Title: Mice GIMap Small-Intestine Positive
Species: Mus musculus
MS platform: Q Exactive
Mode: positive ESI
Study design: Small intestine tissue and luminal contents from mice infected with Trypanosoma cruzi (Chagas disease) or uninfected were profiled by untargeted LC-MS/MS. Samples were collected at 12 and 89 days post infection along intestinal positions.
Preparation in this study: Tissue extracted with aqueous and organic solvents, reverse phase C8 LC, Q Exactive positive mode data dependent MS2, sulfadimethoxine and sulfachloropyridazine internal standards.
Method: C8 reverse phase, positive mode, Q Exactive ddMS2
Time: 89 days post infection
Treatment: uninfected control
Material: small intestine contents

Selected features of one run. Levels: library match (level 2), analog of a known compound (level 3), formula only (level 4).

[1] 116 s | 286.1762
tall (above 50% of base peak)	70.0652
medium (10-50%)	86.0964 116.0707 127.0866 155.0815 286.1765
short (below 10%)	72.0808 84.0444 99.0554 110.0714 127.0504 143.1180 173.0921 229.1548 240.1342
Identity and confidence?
C13H24N3O4+; most likely C13H23N3O4 as [M+H]+. No structure assigned.
Ranked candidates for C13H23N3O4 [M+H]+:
- Gly-Pro-Ile, CCC(C)C(NC(=O)C1CCCN1C(=O)CN)C(=O)O 16%
- Gly-Pro-Leu, CC(C)CC(NC(=O)C1CCCN1C(=O)CN)C(=O)O 10%
- something else 74%
Peaks:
- 70.0652 = C4H8N+
- 72.0808 = C4H10N+
- 86.0964 = C5H12N+
- 116.0707 = C5H10NO2+
- 127.0866 = C6H11N2O+
- 155.0815 = C7H11N2O2+
- 229.1548 = C11H21N2O3+ (loss of C2H3NO)
- 286.1765 = precursor

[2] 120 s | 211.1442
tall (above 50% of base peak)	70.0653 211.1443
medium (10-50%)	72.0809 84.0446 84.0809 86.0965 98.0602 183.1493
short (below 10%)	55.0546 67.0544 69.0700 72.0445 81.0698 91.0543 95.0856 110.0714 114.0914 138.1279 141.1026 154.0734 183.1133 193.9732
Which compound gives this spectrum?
Tentative: Cyclo(proline-leucine) (C11H18N2O2, [M+H]+), CC(C)CC1NC(=O)C2CCCN2C1=O, or a close isomer. Class: Organic acids and derivatives > Carboxylic acids and derivatives.
Peaks:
- 70.0653 = C4H8N+
- 72.0445 = C3H6NO+
- 86.0965 = C5H12N+
- 98.0602 = C5H8NO+
- 114.0914 = C6H12NO+ (loss of C5H7NO)
- 138.1279 = C9H16N+ (loss of C2H3NO2)
- 183.1493 = C10H19N2O+ (loss of CO)
- 211.1443 = precursor

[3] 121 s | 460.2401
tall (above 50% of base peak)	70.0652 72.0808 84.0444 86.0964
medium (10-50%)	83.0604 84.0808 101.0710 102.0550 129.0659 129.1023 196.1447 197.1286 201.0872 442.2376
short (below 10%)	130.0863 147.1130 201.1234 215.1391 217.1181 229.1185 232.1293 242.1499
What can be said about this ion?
C19H34N5O8+; most likely C19H33N5O8 as [M+H]+. No structure assigned.
Peaks:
- 70.0652 = C4H8N+
- 72.0808 = C4H10N+
- 83.0604 = C4H7N2+
- 84.0444 = C4H6NO+
- 84.0808 = C5H10N+
- 86.0964 = C5H12N+
- 101.0710 = C4H9N2O+
- 102.0550 = C4H8NO2+
- 129.0659 = C5H9N2O2+
- 129.1023 = C6H13N2O+
- 130.0863 = C6H12NO2+
- 147.1130 = C6H15N2O2+
- 196.1447 = C10H18N3O+
- 197.1286 = C10H17N2O2+
- 201.0872 = C8H13N2O4+
- 201.1234 = C9H17N2O3+
- 215.1391 = C10H19N2O3+
- 217.1181 = C9H17N2O4+
- 229.1185 = C10H17N2O4+
- 232.1293 = C9H18N3O4+
- 242.1499 = C11H20N3O3+

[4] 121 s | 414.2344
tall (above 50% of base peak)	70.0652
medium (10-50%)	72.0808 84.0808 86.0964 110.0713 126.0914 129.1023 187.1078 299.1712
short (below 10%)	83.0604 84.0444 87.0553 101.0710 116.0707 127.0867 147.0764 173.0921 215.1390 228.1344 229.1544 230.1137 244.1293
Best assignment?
C18H32N5O6+; most likely C18H31N5O6 as [M+H]+. No structure assigned.
Peaks:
- 70.0652 = C4H8N+
- 72.0808 = C4H10N+
- 83.0604 = C4H7N2+
- 84.0444 = C4H6NO+
- 84.0808 = C5H10N+
- 86.0964 = C5H12N+
- 87.0553 = C3H7N2O+
- 110.0713 = C5H8N3+
- 116.0707 = C5H10NO2+
- 126.0914 = C7H12NO+
- 127.0867 = C6H11N2O+
- 129.1023 = C6H13N2O+
- 173.0921 = C7H13N2O3+
- 187.1078 = C8H15N2O3+
- 215.1390 = C10H19N2O3+
- 228.1344 = C10H18N3O3+
- 229.1544 = C11H21N2O3+
- 230.1137 = C9H16N3O4+
- 244.1293 = C10H18N3O4+
- 299.1712 = C13H23N4O4+

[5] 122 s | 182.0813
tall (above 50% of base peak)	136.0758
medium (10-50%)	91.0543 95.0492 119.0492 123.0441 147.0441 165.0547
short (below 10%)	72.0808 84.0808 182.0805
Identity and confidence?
Tyrosine, C9H11NO3, [M+H]+, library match (level 2). SMILES NC(Cc1ccc(O)cc1)C(=O)O. (Carboxylic acids and derivatives).
Peaks:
- 91.0543 = C7H7+ (loss of C2H5NO3)
- 95.0492 = C6H7O+ (loss of C3H5NO2)
- 119.0492 = C8H7O+ (loss of CH5NO2)
- 123.0441 = C7H7O2+ (loss of C2H5NO)
- 136.0758 = C8H10NO+ (loss of CH2O2)
- 147.0441 = C9H7O2+ (loss of H2O + NH3)
- 165.0547 = C9H9O3+ (loss of NH3)
- 182.0805 = precursor

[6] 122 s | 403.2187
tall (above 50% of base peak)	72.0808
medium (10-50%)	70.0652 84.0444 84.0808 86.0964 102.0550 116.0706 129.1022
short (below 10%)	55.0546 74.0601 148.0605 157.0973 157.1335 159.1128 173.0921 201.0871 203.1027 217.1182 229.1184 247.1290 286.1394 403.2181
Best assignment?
C17H31N4O7+; most likely C17H30N4O7 as [M+H]+. No structure assigned.
Peaks:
- 55.0546 = C4H7+
- 70.0652 = C4H8N+
- 72.0808 = C4H10N+
- 74.0601 = C3H8NO+
- 84.0444 = C4H6NO+
- 84.0808 = C5H10N+
- 86.0964 = C5H12N+
- 102.0550 = C4H8NO2+
- 116.0706 = C5H10NO2+
- 129.1022 = C6H13N2O+
- 148.0605 = C5H10NO4+
- 157.0973 = C7H13N2O2+
- 157.1335 = C8H17N2O+
- 159.1128 = C7H15N2O2+
- 173.0921 = C7H13N2O3+
- 201.0871 = C8H13N2O4+
- 203.1027 = C8H15N2O4+
- 217.1182 = C9H17N2O4+
- 229.1184 = C10H17N2O4+
- 247.1290 = C10H19N2O5+
- 286.1394 = C12H20N3O5+
- 403.2181 = precursor

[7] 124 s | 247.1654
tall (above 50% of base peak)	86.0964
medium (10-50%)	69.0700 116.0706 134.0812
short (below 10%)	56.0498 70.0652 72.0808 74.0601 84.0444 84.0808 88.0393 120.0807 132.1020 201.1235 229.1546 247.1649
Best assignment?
C11H23N2O4+; most likely C11H22N2O4 as [M+H]+. No structure assigned. Class: Carboxylic acids and derivatives.
Peaks:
- 56.0498 = C3H6N+
- 69.0700 = C5H9+
- 70.0652 = C4H8N+
- 72.0808 = C4H10N+
- 74.0601 = C3H8NO+
- 86.0964 = C5H12N+
- 88.0393 = C3H6NO2+
- 116.0706 = C5H10NO2+
- 132.1020 = C6H14NO2+
- 134.0812 = C5H12NO3+
- 247.1649 = precursor

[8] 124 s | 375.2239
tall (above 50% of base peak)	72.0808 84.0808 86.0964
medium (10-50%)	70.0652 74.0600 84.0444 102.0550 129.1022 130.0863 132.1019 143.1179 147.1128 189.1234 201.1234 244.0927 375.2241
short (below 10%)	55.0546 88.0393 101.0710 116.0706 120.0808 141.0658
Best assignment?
C16H31N4O6+; most likely C16H30N4O6 as [M+H]+. No structure assigned. Class: Polypeptides.
Ranked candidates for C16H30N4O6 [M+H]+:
- aspartylleucyllysine, CC(C)CC(NC(=O)C(N)CC(=O)O)C(=O)NC(CCCCN)C(=O)O 27%
- aspartylisoleucyllysine, CCC(C)C(NC(=O)C(N)CC(=O)O)C(=O)NC(CCCCN)C(=O)O 6%
- leucylaspartyllysine, CC(C)CC(N)C(=O)NC(CC(=O)O)C(=O)NC(CCCCN)C(=O)O 4%
- something else 63%
Peaks:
- 55.0546 = C4H7+
- 70.0652 = C4H8N+
- 72.0808 = C4H10N+
- 74.0600 = C3H8NO+
- 84.0444 = C4H6NO+
- 84.0808 = C5H10N+
- 86.0964 = C5H12N+
- 88.0393 = C3H6NO2+
- 101.0710 = C4H9N2O+
- 102.0550 = C4H8NO2+
- 116.0706 = C5H10NO2+
- 120.0808 = C8H10N+
- 129.1022 = C6H13N2O+
- 130.0863 = C6H12NO2+
- 132.1019 = C6H14NO2+
- 141.0658 = C6H9N2O2+
- 143.1179 = C7H15N2O+
- 147.1128 = C6H15N2O2+
- 189.1234 = C8H17N2O3+
- 201.1234 = C9H17N2O3+
- 244.0927 = C9H14N3O5+
- 375.2241 = precursor

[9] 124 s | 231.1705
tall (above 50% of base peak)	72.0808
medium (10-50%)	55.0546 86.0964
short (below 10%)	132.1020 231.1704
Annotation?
C11H23N2O3+; most likely C11H22N2O3 as [M+H]+. No structure assigned. Class: Carboxylic acids and derivatives.
Ranked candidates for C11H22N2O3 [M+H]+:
- Valylleucine, CC(C)CC(NC(=O)C(N)C(C)C)C(=O)O 8%
- ValylIsoleucine, CCC(C)C(NC(=O)C(N)C(C)C)C(=O)O 5%
- something else 87%
Peaks:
- 55.0546 = C4H7+
- 72.0808 = C4H10N+
- 86.0964 = C5H12N+
- 231.1704 = precursor

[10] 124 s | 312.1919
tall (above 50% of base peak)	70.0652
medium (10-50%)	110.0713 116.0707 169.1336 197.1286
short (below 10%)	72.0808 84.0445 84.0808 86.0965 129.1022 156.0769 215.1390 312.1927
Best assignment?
C15H26N3O4+; most likely C15H25N3O4 as [M+H]+. No structure assigned.
Ranked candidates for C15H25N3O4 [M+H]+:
- Pro-Val-Pro, CC(C)C(NC(=O)C1CCCN1)C(=O)N1CCCC1C(=O)O 30%
- Val-pro-pro, CC(C)C(N)C(=O)N1CCCC1C(=O)N1CCCC1C(=O)O 12%
- something else 58%
Peaks:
- 70.0652 = C4H8N+
- 72.0808 = C4H10N+
- 110.0713 = C5H8N3+
- 116.0707 = C5H10NO2+
- 156.0769 = C6H10N3O2+
- 169.1336 = C9H17N2O+
- 197.1286 = C10H17N2O2+
- 312.1927 = precursor

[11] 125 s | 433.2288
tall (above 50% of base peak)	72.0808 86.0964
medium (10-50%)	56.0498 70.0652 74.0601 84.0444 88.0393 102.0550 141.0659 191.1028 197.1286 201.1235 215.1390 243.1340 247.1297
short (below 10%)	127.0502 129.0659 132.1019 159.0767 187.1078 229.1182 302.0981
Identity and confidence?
C18H33N4O8+; most likely C18H32N4O8 as [M+H]+. No structure assigned.
Peaks:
- 56.0498 = C3H6N+
- 70.0652 = C4H8N+
- 72.0808 = C4H10N+
- 74.0601 = C3H8NO+
- 84.0444 = C4H6NO+
- 86.0964 = C5H12N+
- 88.0393 = C3H6NO2+
- 102.0550 = C4H8NO2+
- 127.0502 = C5H7N2O2+
- 129.0659 = C5H9N2O2+
- 132.1019 = C6H14NO2+
- 141.0659 = C6H9N2O2+
- 159.0767 = C6H11N2O3+
- 187.1078 = C8H15N2O3+
- 191.1028 = C7H15N2O4+
- 197.1286 = C10H17N2O2+
- 201.1235 = C9H17N2O3+
- 215.1390 = C10H19N2O3+
- 229.1182 = C10H17N2O4+
- 243.1340 = C11H19N2O4+
- 247.1297 = C10H19N2O5+
- 302.0981 = C11H16N3O7+

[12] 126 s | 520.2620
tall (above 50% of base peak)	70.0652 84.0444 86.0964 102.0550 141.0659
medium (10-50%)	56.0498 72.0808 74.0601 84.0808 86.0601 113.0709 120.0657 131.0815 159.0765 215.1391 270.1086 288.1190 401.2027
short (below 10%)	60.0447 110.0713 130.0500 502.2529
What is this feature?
C21H38N5O10+; most likely C21H37N5O10 as [M+H]+. No structure assigned. Class: Polypeptides.
Ranked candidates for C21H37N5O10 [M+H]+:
- CC(C)CC(NC(=O)C(CCC(=O)O)NC(=O)C(NC(=O)CN)C(C)O)C(=O)NC(C(=O)O)C(C)O (in silico) 14%
- something else 86%
Peaks:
- 56.0498 = C3H6N+
- 60.0447 = C2H6NO+
- 70.0652 = C4H8N+
- 72.0808 = C4H10N+
- 74.0601 = C3H8NO+
- 84.0444 = C4H6NO+
- 84.0808 = C5H10N+
- 86.0601 = C4H8NO+
- 86.0964 = C5H12N+
- 102.0550 = C4H8NO2+
- 110.0713 = C5H8N3+
- 113.0709 = C5H9N2O+
- 120.0657 = C4H10NO3+
- 130.0500 = C5H8NO3+
- 131.0815 = C5H11N2O2+
- 141.0659 = C6H9N2O2+
- 159.0765 = C6H11N2O3+
- 215.1391 = C10H19N2O3+
- 270.1086 = C11H16N3O5+
- 288.1190 = C11H18N3O6+
- 401.2027 = C17H29N4O7+

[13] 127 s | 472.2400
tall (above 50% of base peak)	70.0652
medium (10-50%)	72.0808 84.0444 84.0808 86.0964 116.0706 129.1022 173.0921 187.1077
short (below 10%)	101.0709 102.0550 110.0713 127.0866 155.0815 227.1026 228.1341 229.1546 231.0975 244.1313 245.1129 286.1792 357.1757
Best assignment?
C20H34N5O8+; most likely C20H33N5O8 as [M+H]+. No structure assigned.
Peaks:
- 70.0652 = C4H8N+
- 72.0808 = C4H10N+
- 84.0444 = C4H6NO+
- 84.0808 = C5H10N+
- 86.0964 = C5H12N+
- 101.0709 = C4H9N2O+
- 102.0550 = C4H8NO2+
- 110.0713 = C5H8N3+
- 116.0706 = C5H10NO2+
- 127.0866 = C6H11N2O+
- 129.1022 = C6H13N2O+
- 155.0815 = C7H11N2O2+
- 173.0921 = C7H13N2O3+
- 187.1077 = C8H15N2O3+
- 227.1026 = C10H15N2O4+
- 228.1341 = C10H18N3O3+
- 229.1546 = C11H21N2O3+
- 231.0975 = C9H15N2O5+
- 245.1129 = C10H17N2O5+

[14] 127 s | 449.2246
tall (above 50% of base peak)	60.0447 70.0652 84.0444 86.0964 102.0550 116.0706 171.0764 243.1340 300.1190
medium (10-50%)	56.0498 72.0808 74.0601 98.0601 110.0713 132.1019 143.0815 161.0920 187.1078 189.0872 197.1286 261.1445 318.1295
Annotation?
C18H33N4O9+; most likely C18H32N4O9 as [M+H]+. No structure assigned.
Ranked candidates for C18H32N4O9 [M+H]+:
- CC(C)CC(NC(=O)C(CCC(=O)O)NC(=O)C(NC(=O)C(N)CO)C(C)O)C(=O)O (in silico) 12%
- CCC(C)C(NC(=O)C(CCC(=O)O)NC(=O)C(NC(=O)C(N)CO)C(C)O)C(=O)O (in silico) 3%
- something else 85%
Peaks:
- 56.0498 = C3H6N+
- 60.0447 = C2H6NO+
- 70.0652 = C4H8N+
- 72.0808 = C4H10N+
- 74.0601 = C3H8NO+
- 84.0444 = C4H6NO+
- 86.0964 = C5H12N+
- 98.0601 = C5H8NO+
- 102.0550 = C4H8NO2+
- 110.0713 = C5H8N3+
- 116.0706 = C5H10NO2+
- 132.1019 = C6H14NO2+
- 143.0815 = C6H11N2O2+
- 161.0920 = C6H13N2O3+
- 171.0764 = C7H11N2O3+
- 187.1078 = C8H15N2O3+
- 189.0872 = C7H13N2O4+
- 197.1286 = C10H17N2O2+
- 243.1340 = C11H19N2O4+
- 261.1445 = C11H21N2O5+
- 300.1190 = C12H18N3O6+
- 318.1295 = C12H20N3O7+

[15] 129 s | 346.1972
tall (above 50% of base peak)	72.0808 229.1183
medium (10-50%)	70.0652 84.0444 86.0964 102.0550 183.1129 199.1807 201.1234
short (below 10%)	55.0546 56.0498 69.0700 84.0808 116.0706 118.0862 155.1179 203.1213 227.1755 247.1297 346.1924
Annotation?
C15H28N3O6+; most likely C15H27N3O6 as [M+H]+. No structure assigned.
Peaks:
- 55.0546 = C4H7+
- 70.0652 = C4H8N+
- 72.0808 = C4H10N+
- 84.0444 = C4H6NO+
- 86.0964 = C5H12N+
- 102.0550 = C4H8NO2+
- 116.0706 = C5H10NO2+
- 118.0862 = C5H12NO2+
- 183.1129 = C9H15N2O2+
- 199.1807 = C11H23N2O+
- 201.1234 = C9H17N2O3+
- 227.1755 = C12H23N2O2+
- 229.1183 = C10H17N2O4+
- 247.1297 = C10H19N2O5+ (loss of C5H9NO)

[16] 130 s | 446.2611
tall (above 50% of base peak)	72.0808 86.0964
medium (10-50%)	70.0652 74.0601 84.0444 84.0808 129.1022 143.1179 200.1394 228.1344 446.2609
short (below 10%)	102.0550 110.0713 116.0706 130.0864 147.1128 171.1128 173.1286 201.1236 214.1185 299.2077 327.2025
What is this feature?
Composition C19H36N5O7+; not identified further. This ion alone may not settle the call.
Peaks:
- 70.0652 = C4H8N+
- 72.0808 = C4H10N+
- 74.0601 = C3H8NO+
- 84.0444 = C4H6NO+
- 84.0808 = C5H10N+
- 86.0964 = C5H12N+
- 102.0550 = C4H8NO2+
- 110.0713 = C5H8N3+
- 116.0706 = C5H10NO2+
- 129.1022 = C6H13N2O+
- 130.0864 = C6H12NO2+
- 143.1179 = C7H15N2O+
- 147.1128 = C6H15N2O2+
- 171.1128 = C8H15N2O2+
- 173.1286 = C8H17N2O2+
- 200.1394 = C9H18N3O2+
- 201.1236 = C9H17N2O3+
- 214.1185 = C9H16N3O3+
- 228.1344 = C10H18N3O3+
- 299.2077 = C14H27N4O3+
- 327.2025 = C15H27N4O4+
- 446.2609 = precursor

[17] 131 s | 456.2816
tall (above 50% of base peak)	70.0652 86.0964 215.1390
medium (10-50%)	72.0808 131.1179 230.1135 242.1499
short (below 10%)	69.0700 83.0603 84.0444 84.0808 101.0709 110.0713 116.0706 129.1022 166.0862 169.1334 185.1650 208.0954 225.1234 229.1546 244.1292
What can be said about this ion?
Composition C21H38N5O6+; not identified further. Class: Polypeptides.
Peaks:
- 69.0700 = C5H9+
- 70.0652 = C4H8N+
- 72.0808 = C4H10N+
- 84.0444 = C4H6NO+
- 84.0808 = C5H10N+
- 86.0964 = C5H12N+
- 101.0709 = C4H9N2O+
- 110.0713 = C5H8N3+
- 131.1179 = C6H15N2O+
- 215.1390 = C10H19N2O3+
- 225.1234 = C11H17N2O3+
- 230.1135 = C9H16N3O4+
- 242.1499 = C11H20N3O3+

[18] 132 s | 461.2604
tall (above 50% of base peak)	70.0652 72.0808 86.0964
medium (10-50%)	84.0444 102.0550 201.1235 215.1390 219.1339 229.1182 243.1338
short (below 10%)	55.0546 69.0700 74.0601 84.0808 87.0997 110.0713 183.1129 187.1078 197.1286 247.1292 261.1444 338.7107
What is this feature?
C20H37N4O8+; most likely C20H36N4O8 as [M+H]+. No structure assigned.
Peaks:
- 55.0546 = C4H7+
- 69.0700 = C5H9+
- 70.0652 = C4H8N+
- 72.0808 = C4H10N+
- 74.0601 = C3H8NO+
- 84.0444 = C4H6NO+
- 84.0808 = C5H10N+
- 86.0964 = C5H12N+
- 102.0550 = C4H8NO2+
- 110.0713 = C5H8N3+
- 183.1129 = C9H15N2O2+
- 187.1078 = C8H15N2O3+
- 197.1286 = C10H17N2O2+
- 201.1235 = C9H17N2O3+
- 215.1390 = C10H19N2O3+
- 219.1339 = C9H19N2O4+
- 229.1182 = C10H17N2O4+
- 243.1338 = C11H19N2O4+
- 247.1292 = C10H19N2O5+
- 261.1444 = C11H21N2O5+

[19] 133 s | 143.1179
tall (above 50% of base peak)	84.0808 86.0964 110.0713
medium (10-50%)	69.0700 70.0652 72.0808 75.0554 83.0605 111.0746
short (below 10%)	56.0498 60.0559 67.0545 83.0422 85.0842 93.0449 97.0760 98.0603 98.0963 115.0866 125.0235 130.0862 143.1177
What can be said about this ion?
Composition C7H15N2O+; not identified further.
Peaks:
- 56.0498 = C3H6N+ (loss of C4H9NO)
- 67.0545 = C5H7+ (loss of C2H8N2O)
- 69.0700 = C5H9+ (loss of C2H6N2O)
- 70.0652 = C4H8N+ (loss of C3H7NO)
- 72.0808 = C4H10N+ (loss of C3H5NO)
- 75.0554 = C2H7N2O+ (loss of C5H8)
- 83.0605 = C4H7N2+ (loss of C3H8O)
- 84.0808 = C5H10N+ (loss of C2H5NO)
- 86.0964 = C5H12N+ (loss of C2H3NO)
- 97.0760 = C5H9N2+ (loss of C2H6O)
- 98.0603 = C5H8NO+ (loss of C2H7N)
- 98.0963 = C6H12N+ (loss of CH3NO)
- 115.0866 = C5H11N2O+ (loss of C2H4)
- 143.1177 = precursor

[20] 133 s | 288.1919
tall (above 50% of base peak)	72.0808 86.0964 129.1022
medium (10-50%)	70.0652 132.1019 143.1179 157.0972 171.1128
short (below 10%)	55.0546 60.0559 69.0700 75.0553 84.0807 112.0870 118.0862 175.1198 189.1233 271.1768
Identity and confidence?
C13H26N3O4+; most likely C13H25N3O4 as [M+H]+. No structure assigned. Class: Polypeptides.
Ranked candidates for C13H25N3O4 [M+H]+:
- Val-Gly-Ile, CCC(C)C(NC(=O)CNC(=O)C(N)C(C)C)C(=O)O 36%
- Val-Gly-Leu, CC(C)CC(NC(=O)CNC(=O)C(N)C(C)C)C(=O)O 9%
- something else 55%
Peaks:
- 55.0546 = C4H7+
- 70.0652 = C4H8N+
- 72.0808 = C4H10N+
- 75.0553 = C2H7N2O+
- 86.0964 = C5H12N+
- 118.0862 = C5H12NO2+
- 129.1022 = C6H13N2O+
- 132.1019 = C6H14NO2+
- 143.1179 = C7H15N2O+
- 157.0972 = C7H13N2O2+
- 171.1128 = C8H15N2O2+
- 189.1233 = C8H17N2O3+ (loss of C5H9NO)
